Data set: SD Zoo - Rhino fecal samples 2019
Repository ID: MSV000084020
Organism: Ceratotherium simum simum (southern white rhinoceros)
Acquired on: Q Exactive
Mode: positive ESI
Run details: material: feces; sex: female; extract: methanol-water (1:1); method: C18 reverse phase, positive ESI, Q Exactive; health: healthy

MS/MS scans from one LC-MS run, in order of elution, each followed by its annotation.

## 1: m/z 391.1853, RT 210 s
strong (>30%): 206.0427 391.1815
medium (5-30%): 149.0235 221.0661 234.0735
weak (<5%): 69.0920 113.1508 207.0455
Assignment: Unknown.

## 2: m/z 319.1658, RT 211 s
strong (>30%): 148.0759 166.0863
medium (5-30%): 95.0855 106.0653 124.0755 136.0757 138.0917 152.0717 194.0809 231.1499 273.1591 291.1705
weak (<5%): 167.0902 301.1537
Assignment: Ion C17H23N2O4+, likely [M+H]+ of C17H22N2O4; structure open.
Fragment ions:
  291.1705: C16H23N2O3+ (loss of CO)
  231.1499: C14H19N2O+ (loss of C3H4O3)
  194.0809: C10H12NO3+ (loss of C7H11NO)
  166.0863: C9H12NO2+ (loss of C8H11NO2)
  152.0717: C8H10NO2+ (loss of C9H13NO2)
  148.0759: C9H10NO+ (loss of C8H13NO3)
  138.0917: C8H12NO+ (loss of C9H11NO3)
  136.0757: C8H10NO+ (loss of C9H13NO3)
  124.0755: C7H10NO+ (loss of C10H13NO3)
  106.0653: C7H8N+
  95.0855: C7H11+

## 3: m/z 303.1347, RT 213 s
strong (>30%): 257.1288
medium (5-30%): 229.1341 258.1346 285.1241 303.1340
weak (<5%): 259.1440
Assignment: Ion C16H19N2O4+, likely [M+H]+ of C16H18N2O4; structure open.
Ranked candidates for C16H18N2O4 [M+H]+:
  0.10 C=CC1=C(C)C(=CC2=C(C)C(CCC(=O)O)C(=O)N2)NC1=O
  0.07 CCC1=C(C)C(=O)NC1=CC1=NC(=O)C(CCC(=O)O)=C1C (in silico)
  0.83 not listed
Fragment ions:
  303.1340: C16H19N2O4+ (precursor)
  285.1241: C16H17N2O3+ (loss of H2O)
  259.1440: C15H19N2O2+ (loss of CO2)
  257.1288: C15H17N2O2+ (loss of CH2O2)
  229.1341: C14H17N2O+ (loss of C2H2O3)

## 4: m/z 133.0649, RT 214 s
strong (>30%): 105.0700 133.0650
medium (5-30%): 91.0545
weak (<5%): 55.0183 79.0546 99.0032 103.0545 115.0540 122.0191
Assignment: Ion formula C9H9O+; adduct and structure open.
Fragment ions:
  133.0650: C9H9O+ (precursor)
  115.0540: C9H7+ (loss of H2O)
  105.0700: C8H9+ (loss of CO)
  103.0545: C8H7+ (loss of CH2O)
  91.0545: C7H7+ (loss of C2H2O)
  79.0546: C6H7+ (loss of C3H2O)
  55.0183: C3H3O+ (loss of C6H6)

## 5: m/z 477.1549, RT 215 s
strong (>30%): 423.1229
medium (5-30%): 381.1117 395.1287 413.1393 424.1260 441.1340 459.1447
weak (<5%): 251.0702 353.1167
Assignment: Ion C27H25O8+, likely [M+H]+ of C27H24O8; structure open.
Fragment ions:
  459.1447: C27H23O7+ (loss of H2O)
  441.1340: C27H21O6+ (loss of 2 H2O)
  423.1229: C27H19O5+ (loss of 3 H2O)
  413.1393: C26H21O5+ (loss of CH2O2 + H2O)
  395.1287: C26H19O4+ (loss of CH6O4)
  381.1117: C25H17O4+ (loss of C2H8O4)
  251.0702: C16H11O3+

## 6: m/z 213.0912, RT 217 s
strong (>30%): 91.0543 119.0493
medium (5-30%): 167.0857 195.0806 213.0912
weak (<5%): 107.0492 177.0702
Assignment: Ion formula C14H13O2+; adduct and structure open.
Fragment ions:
  213.0912: C14H13O2+ (precursor)
  195.0806: C14H11O+ (loss of H2O)
  177.0702: C14H9+ (loss of 2 H2O)
  167.0857: C13H11+ (loss of CH2O2)
  119.0493: C8H7O+ (loss of C6H6O)
  107.0492: C7H7O+ (loss of C7H6O)
  91.0543: C7H7+ (loss of C7H6O2)

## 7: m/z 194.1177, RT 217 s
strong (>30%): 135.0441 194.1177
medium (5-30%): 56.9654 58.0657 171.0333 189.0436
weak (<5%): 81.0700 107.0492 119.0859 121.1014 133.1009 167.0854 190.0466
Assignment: Ion formula C11H16NO2+; adduct and structure open.
Ranked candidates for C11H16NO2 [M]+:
  0.33 (4-carboxyphenyl)methyl-trimethylazanium, C[N+](C)(C)Cc1ccc(C(=O)O)cc1
  0.13 (3-carboxyphenyl)methyl-trimethylazanium, C[N+](C)(C)Cc1cccc(C(=O)O)c1
  0.54 not listed
Fragment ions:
  194.1177: C11H16NO2+ (precursor)
  135.0441: C8H7O2+ (loss of C3H9N)
  133.1009: C10H13+ (loss of CH3NO2)
  121.1014: C9H13+ (loss of C2H3NO2)
  119.0859: C9H11+ (loss of C2H5NO2)
  107.0492: C7H7O+ (loss of C4H9NO)
  81.0700: C6H9+ (loss of C5H7NO2)
  58.0657: C3H8N+ (loss of C8H8O2)

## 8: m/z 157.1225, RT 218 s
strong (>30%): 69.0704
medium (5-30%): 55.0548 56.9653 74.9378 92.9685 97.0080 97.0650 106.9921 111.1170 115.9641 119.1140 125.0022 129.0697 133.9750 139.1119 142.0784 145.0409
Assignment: Ion C9H17O2+, likely [M+H]+ of C9H16O2; structure open.
Fragment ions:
  139.1119: C9H15O+ (loss of H2O)
  111.1170: C8H15+ (loss of CH2O2)
  97.0650: C6H9O+ (loss of C3H8O)
  69.0704: C5H9+ (loss of C4H8O2)
  55.0548: C4H7+ (loss of C5H10O2)

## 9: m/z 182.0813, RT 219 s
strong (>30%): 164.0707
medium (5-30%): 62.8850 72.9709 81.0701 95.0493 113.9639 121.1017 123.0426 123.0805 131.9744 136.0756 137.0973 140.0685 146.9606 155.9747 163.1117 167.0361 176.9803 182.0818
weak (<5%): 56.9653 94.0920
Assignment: Ion C9H12NO3+, likely [M+H]+ of C9H11NO3; structure open.
Fragment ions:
  182.0818: C9H12NO3+ (precursor)
  164.0707: C9H10NO2+ (loss of H2O)
  136.0756: C8H10NO+ (loss of CH2O2)
  123.0805: C8H11O+ (loss of CHNO2)
  95.0493: C6H7O+ (loss of C3H5NO2)
  81.0701: C6H9+ (loss of C3H3NO3)

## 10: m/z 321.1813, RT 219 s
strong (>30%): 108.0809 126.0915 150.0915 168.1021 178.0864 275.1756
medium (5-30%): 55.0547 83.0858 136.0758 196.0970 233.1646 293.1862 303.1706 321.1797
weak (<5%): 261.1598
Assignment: Ion C17H25N2O4+, likely [M+H]+ of C17H24N2O4; structure open.
Fragment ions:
  321.1797: C17H25N2O4+ (precursor)
  303.1706: C17H23N2O3+ (loss of H2O)
  293.1862: C16H25N2O3+ (loss of CO)
  275.1756: C16H23N2O2+ (loss of CH2O2)
  261.1598: C15H21N2O2+ (loss of C2H4O2)
  233.1646: C14H21N2O+ (loss of C3H4O3)
  196.0970: C10H14NO3+ (loss of C7H11NO)
  178.0864: C10H12NO2+ (loss of C7H13NO2)
  168.1021: C9H14NO2+ (loss of C8H11NO2)
  150.0915: C9H12NO+ (loss of C8H13NO3)
  136.0758: C8H10NO+ (loss of C9H15NO3)
  126.0915: C7H12NO+ (loss of C10H13NO3)
  108.0809: C7H10N+
  83.0858: C6H11+
  55.0547: C4H7+

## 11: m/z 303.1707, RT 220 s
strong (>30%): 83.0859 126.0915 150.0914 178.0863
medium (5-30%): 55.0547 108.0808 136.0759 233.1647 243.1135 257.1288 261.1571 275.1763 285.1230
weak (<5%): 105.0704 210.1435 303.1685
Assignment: Ion formula C17H23N2O3+; adduct and structure open. May be an in-source fragment of 10.
Fragment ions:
  303.1685: C17H23N2O3+ (precursor)
  275.1763: C16H23N2O2+ (loss of CO)
  257.1288: C15H17N2O2+ (loss of C2H6O)
  243.1135: C14H15N2O2+ (loss of C3H8O)
  233.1647: C14H21N2O+ (loss of C3H2O2)
  178.0863: C10H12NO2+ (loss of C7H11NO)
  150.0914: C9H12NO+ (loss of C8H11NO2)
  136.0759: C8H10NO+ (loss of C9H13NO2)
  126.0915: C7H12NO+ (loss of C10H11NO2)
  108.0808: C7H10N+ (loss of C10H13NO3)
  105.0704: C8H9+ (loss of C9H14N2O3)
  83.0859: C6H11+
  55.0547: C4H7+

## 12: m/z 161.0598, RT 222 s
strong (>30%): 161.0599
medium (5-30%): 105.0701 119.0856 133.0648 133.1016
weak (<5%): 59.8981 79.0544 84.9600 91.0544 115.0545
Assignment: Ion formula C10H9O2+; adduct and structure open.
Ranked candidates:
  0.17 2-Methoxycinnamic acid, COc1ccccc1C=CC(=O)O as [M+H-H2O]+
  0.03 6-Methylcoumarin, Cc1ccc2oc(=O)ccc2c1 as [M+H]+
  0.80 not listed
Fragment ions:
  161.0599: C10H9O2+ (precursor)
  133.0648: C9H9O+ (loss of CO)
  115.0545: C9H7+ (loss of CH2O2)
  105.0701: C8H9+ (loss of C2O2)
  91.0544: C7H7+ (loss of C3H2O2)
  79.0544: C6H7+ (loss of C4H2O2)

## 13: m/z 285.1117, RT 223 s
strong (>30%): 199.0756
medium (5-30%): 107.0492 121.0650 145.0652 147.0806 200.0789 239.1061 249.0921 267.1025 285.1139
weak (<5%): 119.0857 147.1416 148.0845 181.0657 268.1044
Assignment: Ion C17H17O4+, likely [M+H]+ of C17H16O4; structure open.
Fragment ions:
  285.1139: C17H17O4+ (precursor)
  267.1025: C17H15O3+ (loss of H2O)
  249.0921: C17H13O2+ (loss of 2 H2O)
  239.1061: C16H15O2+ (loss of CH2O2)
  199.0756: C13H11O2+ (loss of C4H6O2)
  181.0657: C13H9O+ (loss of C4H8O3)
  147.0806: C10H11O+ (loss of C7H6O3)
  145.0652: C10H9O+ (loss of C7H8O3)
  121.0650: C8H9O+ (loss of C9H8O3)
  119.0857: C9H11+ (loss of C8H6O4)
  107.0492: C7H7O+ (loss of C10H10O3)

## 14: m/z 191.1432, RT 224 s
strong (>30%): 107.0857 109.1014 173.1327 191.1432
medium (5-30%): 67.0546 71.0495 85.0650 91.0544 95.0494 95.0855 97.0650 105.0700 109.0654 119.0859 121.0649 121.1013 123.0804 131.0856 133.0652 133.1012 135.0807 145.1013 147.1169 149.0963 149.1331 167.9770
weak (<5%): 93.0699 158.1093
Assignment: Ion formula C13H19O+; adduct and structure open.
Fragment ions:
  191.1432: C13H19O+ (precursor)
  173.1327: C13H17+ (loss of H2O)
  158.1093: C12H14+•
  149.1331: C11H17+ (loss of C2H2O)
  149.0963: C10H13O+ (loss of C3H6)
  147.1169: C11H15+ (loss of C2H4O)
  145.1013: C11H13+ (loss of C2H6O)
  135.0807: C9H11O+ (loss of C4H8)
  133.1012: C10H13+ (loss of C3H6O)
  133.0652: C9H9O+ (loss of C4H10)
  131.0856: C10H11+ (loss of C3H8O)
  123.0804: C8H11O+ (loss of C5H8)
  121.1013: C9H13+ (loss of C4H6O)
  121.0649: C8H9O+ (loss of C5H10)
  119.0859: C9H11+ (loss of C4H8O)
  109.1014: C8H13+ (loss of C5H6O)
  109.0654: C7H9O+ (loss of C6H10)
  107.0857: C8H11+ (loss of C5H8O)
  105.0700: C8H9+ (loss of C5H10O)
  97.0650: C6H9O+ (loss of C7H10)
  95.0855: C7H11+ (loss of C6H8O)
  95.0494: C6H7O+ (loss of C7H12)
  93.0699: C7H9+ (loss of C6H10O)
  91.0544: C7H7+ (loss of C6H12O)
  85.0650: C5H9O+ (loss of C8H10)
  71.0495: C4H7O+ (loss of C9H12)
  67.0546: C5H7+ (loss of C8H12O)

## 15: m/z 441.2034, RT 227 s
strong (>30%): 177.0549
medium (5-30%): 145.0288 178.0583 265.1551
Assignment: [M+H]+, C24H28N2O6, COc1cc(C=CC(=O)NCCCCNC(=O)C=Cc2ccc(O)c(OC)c2)ccc1O, Diferuloyl putrescine [level 2].
Fragment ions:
  265.1551: C14H21N2O3+ from *NCCCCNC(=O)C=Cc1ccc(O)c(OC)c1
  177.0549: C10H9O3+ feruloyl acylium
  145.0288: C9H5O2+

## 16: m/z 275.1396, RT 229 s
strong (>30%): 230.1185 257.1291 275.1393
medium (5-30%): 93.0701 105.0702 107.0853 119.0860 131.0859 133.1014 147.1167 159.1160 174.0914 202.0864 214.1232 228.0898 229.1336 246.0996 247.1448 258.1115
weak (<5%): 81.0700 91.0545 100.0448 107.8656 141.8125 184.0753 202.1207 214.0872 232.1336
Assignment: Ion formula C15H19N2O3+; adduct and structure open.
Fragment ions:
  275.1393: C15H19N2O3+ (precursor)
  257.1291: C15H17N2O2+ (loss of H2O)
  247.1448: C14H19N2O2+ (loss of CO)
  246.0996: C13H14N2O3+•
  232.1336: C14H18NO2+ (loss of HNCO)
  230.1185: C14H16NO2+ (loss of CH3NO)
  229.1336: C14H17N2O+ (loss of CH2O2)
  228.0898: C13H12N2O2+•
  214.1232: C14H16NO+ (loss of CH3NO2)
  214.0872: C13H12NO2+ (loss of C2H7NO)
  202.0864: C12H12NO2+ (loss of C3H7NO)
  184.0753: C12H10NO+ (loss of C3H9NO2)
  174.0914: C11H12NO+ (loss of C4H7NO2)
  147.1167: C11H15+ (loss of C4H4N2O3)
  133.1014: C10H13+ (loss of C5H6N2O3)
  131.0859: C10H11+ (loss of C5H8N2O3)
  119.0860: C9H11+ (loss of C6H8N2O3)
  107.0853: C8H11+ (loss of C7H8N2O3)
  105.0702: C8H9+ (loss of C7H10N2O3)
  93.0701: C7H9+ (loss of C8H10N2O3)
  91.0545: C7H7+ (loss of C8H12N2O3)
  81.0700: C6H9+ (loss of C9H10N2O3)

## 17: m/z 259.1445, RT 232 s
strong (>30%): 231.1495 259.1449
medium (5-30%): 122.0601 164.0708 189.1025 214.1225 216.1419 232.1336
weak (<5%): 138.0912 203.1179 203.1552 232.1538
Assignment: Ion formula C15H19N2O2+; adduct and structure open.
Fragment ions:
  259.1449: C15H19N2O2+ (precursor)
  232.1336: C14H18NO2+ (loss of HCN)
  231.1495: C14H19N2O+ (loss of CO)
  214.1225: C14H16NO+ (loss of CH3NO)
  203.1552: C13H19N2+ (loss of C2O2)
  203.1179: C12H15N2O+ (loss of C3H4O)
  189.1025: C11H13N2O+ (loss of C4H6O)
  164.0708: C9H10NO2+ (loss of C6H9N)
  138.0912: C8H12NO+ (loss of C7H7NO)
  122.0601: C7H8NO+ (loss of C8H11NO)

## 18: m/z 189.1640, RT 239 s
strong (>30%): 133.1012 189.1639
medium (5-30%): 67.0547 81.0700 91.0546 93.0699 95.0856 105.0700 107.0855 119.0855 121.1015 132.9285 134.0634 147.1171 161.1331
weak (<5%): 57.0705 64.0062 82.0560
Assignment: Ion formula C14H21+; adduct and structure open.
Fragment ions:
  189.1639: C14H21+ (precursor)
  161.1331: C12H17+ (loss of C2H4)
  147.1171: C11H15+ (loss of C3H6)
  133.1012: C10H13+ (loss of C4H8)
  121.1015: C9H13+ (loss of C5H8)
  119.0855: C9H11+ (loss of C5H10)
  107.0855: C8H11+ (loss of C6H10)
  105.0700: C8H9+ (loss of C6H12)
  95.0856: C7H11+ (loss of C7H10)
  93.0699: C7H9+ (loss of C7H12)
  91.0546: C7H7+ (loss of C7H14)
  81.0700: C6H9+ (loss of C8H12)
  67.0547: C5H7+ (loss of C9H14)
  57.0705: C4H9+ (loss of C10H12)

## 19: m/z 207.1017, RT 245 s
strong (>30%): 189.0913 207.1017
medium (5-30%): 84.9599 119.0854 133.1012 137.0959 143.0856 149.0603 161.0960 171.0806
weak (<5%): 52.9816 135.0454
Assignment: Ion formula C12H15O3+; adduct and structure open.
Ranked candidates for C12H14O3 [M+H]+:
  0.26 CC12CCC(=O)C1C1(C=CC(=O)O1)CC2
  0.03 9-butylidene-8,10-dioxatricyclo[4.3.1.01,6]dec-4-en-7-one, CCCC=C1OC(=O)C23C=CCCC12O3
  0.03 CCCC=C1OC(=O)C2=C1CCC1OC21
  0.68 not listed
Fragment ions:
  207.1017: C12H15O3+ (precursor)
  189.0913: C12H13O2+ (loss of H2O)
  171.0806: C12H11O+ (loss of 2 H2O)
  161.0960: C11H13O+ (loss of CH2O2)
  149.0603: C9H9O2+ (loss of C3H6O)
  143.0856: C11H11+ (loss of CH2O2 + H2O)
  137.0959: C9H13O+ (loss of C3H2O2)
  133.1012: C10H13+ (loss of C2H2O3)
  119.0854: C9H11+ (loss of C3H4O3)

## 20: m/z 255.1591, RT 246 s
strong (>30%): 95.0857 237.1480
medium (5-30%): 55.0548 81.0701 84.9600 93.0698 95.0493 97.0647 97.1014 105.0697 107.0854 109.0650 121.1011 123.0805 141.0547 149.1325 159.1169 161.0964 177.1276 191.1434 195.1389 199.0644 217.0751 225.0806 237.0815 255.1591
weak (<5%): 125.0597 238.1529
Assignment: Ion formula C14H23O4+; adduct and structure open.
Fragment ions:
  255.1591: C14H23O4+ (precursor)
  237.1480: C14H21O3+ (loss of H2O)
  195.1389: C12H19O2+ (loss of C2H4O2)
  191.1434: C13H19O+ (loss of CH2O2 + H2O)
  177.1276: C12H17O+ (loss of C2H6O3)
  161.0964: C11H13O+ (loss of C3H10O3)
  159.1169: C12H15+ (loss of C2H8O4)
  149.1325: C11H17+ (loss of C3H6O4)
  141.0547: C7H9O3+ (loss of C7H14O)
  125.0597: C7H9O2+ (loss of C7H14O2)
  123.0805: C8H11O+ (loss of C6H12O3)
  121.1011: C9H13+ (loss of C5H10O4)
  109.0650: C7H9O+ (loss of C7H14O3)
  107.0854: C8H11+ (loss of C6H12O4)
  105.0697: C8H9+ (loss of C6H14O4)
  97.1014: C7H13+ (loss of C7H10O4)
  97.0647: C6H9O+ (loss of C8H14O3)
  95.0857: C7H11+ (loss of C7H12O4)
  95.0493: C6H7O+ (loss of C8H16O3)
  93.0698: C7H9+ (loss of C7H14O4)
  81.0701: C6H9+ (loss of C8H14O4)
  55.0548: C4H7+

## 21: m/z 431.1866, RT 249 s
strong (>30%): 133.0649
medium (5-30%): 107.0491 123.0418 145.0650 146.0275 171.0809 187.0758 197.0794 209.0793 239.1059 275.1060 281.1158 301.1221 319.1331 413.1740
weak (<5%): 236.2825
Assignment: Ion formula C27H27O5+; adduct and structure open.
Fragment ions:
  319.1331: C21H19O3+ (loss of C6H8O2)
  301.1221: C21H17O2+ (loss of C6H10O3)
  187.0758: C12H11O2+
  171.0809: C12H11O+
  145.0650: C10H9O+
  133.0649: C9H9O+
  107.0491: C7H7O+

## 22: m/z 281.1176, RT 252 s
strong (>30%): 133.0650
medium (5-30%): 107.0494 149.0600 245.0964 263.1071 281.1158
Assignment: Ion formula C18H17O3+; adduct and structure open.
Ranked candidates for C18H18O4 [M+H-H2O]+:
  0.30 Enterolactone, O=C1OCC(Cc2cccc(O)c2)C1Cc1cccc(O)c1
  0.70 not listed
Fragment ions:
  281.1158: C18H17O3+ (precursor)
  263.1071: C18H15O2+ (loss of H2O)
  245.0964: C18H13O+ (loss of 2 H2O)
  149.0600: C9H9O2+ (loss of C9H8O)
  133.0650: C9H9O+ (loss of C9H8O2)
  107.0494: C7H7O+ (loss of C11H10O2)
